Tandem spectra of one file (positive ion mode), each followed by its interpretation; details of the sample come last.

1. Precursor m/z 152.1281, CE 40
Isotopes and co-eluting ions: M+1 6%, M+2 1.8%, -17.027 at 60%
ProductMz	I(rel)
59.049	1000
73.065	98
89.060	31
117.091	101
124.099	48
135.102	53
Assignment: Assigned ions: 135.102 C6H15O3+, 117.091 C6H13O2+, 73.065 C4H9O+, 59.049 C3H7O+. C6H18NO3+; most likely C6H14O3 as [M+NH4]+. No structure assigned. Eluted at 18.7 min.

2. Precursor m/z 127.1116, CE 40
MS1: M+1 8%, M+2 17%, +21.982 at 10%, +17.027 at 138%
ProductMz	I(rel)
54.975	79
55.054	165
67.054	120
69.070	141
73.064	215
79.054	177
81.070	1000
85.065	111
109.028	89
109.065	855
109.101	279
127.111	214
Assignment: Main product ions: 109.101 C8H13+, 81.070 C6H9+, 73.064 C4H9O+. C8H15O+; most likely C8H14O as [M+H]+. No structure assigned. Eluted at 18.7 min.

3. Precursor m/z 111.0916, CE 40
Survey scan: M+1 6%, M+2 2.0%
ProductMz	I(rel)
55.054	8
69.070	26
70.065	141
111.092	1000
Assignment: Assigned ions: 70.065 C4H8N+, 69.070 C5H9+, 55.054 C4H7+. Ion formula C6H11N2+; adduct and structure open. Eluted at 18.7 min.

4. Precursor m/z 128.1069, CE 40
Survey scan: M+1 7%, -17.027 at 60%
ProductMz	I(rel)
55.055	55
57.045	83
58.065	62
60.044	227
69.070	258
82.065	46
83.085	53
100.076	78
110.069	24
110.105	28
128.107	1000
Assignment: Main product ions: 100.076 C5H10NO+, 69.070 C5H9+, 60.044 C2H6NO+. Ion formula C7H14NO+; adduct and structure open. Eluted at 18.7 min.
Chance of each structure for C7H13NO [M+H]+: N-cyclopentylacetamide, CC(=O)NC1CCCC1 0.17; 2,4,4-trimethyl-5,6-dihydro-1,3-oxazine, CC1=NC(C)(C)CCO1 0.04; not listed 0.79

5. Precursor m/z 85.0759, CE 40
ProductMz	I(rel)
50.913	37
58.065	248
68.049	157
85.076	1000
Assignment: Ion formula C4H9N2+; adduct and structure open. Eluted at 18.7 min.

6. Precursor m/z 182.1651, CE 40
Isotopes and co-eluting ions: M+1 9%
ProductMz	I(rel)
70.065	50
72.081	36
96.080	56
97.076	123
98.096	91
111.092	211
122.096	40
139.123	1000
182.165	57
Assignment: Peaks explained: 139.123 C8H15N2+, 111.092 C6H11N2+. C10H20N3+; most likely C10H19N3 as [M+H]+. No structure assigned. Eluted at 18.7 min.

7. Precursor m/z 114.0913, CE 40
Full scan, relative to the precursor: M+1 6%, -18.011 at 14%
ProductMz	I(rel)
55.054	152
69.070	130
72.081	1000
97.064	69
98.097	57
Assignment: Fragments: 72.081 C4H10N+, 55.054 C4H7+. Ion formula C6H12NO+; adduct and structure open. Eluted at 18.8 min.

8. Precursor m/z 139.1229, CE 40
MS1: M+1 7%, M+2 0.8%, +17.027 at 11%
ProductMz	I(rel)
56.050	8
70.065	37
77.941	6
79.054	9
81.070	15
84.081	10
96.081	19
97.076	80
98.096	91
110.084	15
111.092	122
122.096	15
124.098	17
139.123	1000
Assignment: Fragments: 122.096 C8H12N+, 111.092 C6H11N2+, 98.096 C6H12N+, 97.076 C5H9N2+, 96.081 C6H10N+, 70.065 C4H8N+. Ion formula C8H15N2+; adduct and structure open. Eluted at 18.7 min.

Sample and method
Instrument: Thermo Q Exactive HF-X Orbitrap
Sample: method: data-dependent MS/MS, positive mode; run type: pooled QC; material: Brain; chromatography: HILIC; SeQuant ZIC- pHILIC (150 x 2.1mm,5um)
Title: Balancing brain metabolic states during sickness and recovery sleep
